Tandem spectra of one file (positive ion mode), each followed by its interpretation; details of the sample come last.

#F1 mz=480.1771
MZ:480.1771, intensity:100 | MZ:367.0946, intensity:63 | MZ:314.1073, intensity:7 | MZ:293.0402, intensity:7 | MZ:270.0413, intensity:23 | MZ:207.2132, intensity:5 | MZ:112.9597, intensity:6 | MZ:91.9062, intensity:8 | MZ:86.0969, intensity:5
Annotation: Not annotated. Elutes at 3.0 min.

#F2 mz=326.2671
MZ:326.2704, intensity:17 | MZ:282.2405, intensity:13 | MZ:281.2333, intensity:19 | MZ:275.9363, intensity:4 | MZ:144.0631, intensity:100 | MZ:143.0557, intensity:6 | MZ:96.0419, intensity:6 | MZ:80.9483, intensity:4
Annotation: No confident match or formula. Elutes at 4.8 min.

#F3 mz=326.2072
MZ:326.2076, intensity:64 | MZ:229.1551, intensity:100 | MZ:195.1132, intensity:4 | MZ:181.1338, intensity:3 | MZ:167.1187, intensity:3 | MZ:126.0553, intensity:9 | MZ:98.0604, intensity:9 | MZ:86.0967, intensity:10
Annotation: Composition C16H28N3O4+; not identified further. Likely class: Polypeptides. Estimated probability 1.00. Elutes at 3.1 min.
Peak formulas, by exact mass: m/z 86.0967 C5H12N+; m/z 98.0604 C5H8NO+; m/z 126.0553 C6H8NO2+; m/z 229.1551 C11H21N2O3+ (loss of C5H7NO); m/z 326.2076 precursor

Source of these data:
Organism: Bacillus subtilis
Instrument: Q Exactive
Data set: Bacillus-Fungus interaction IV
Accession: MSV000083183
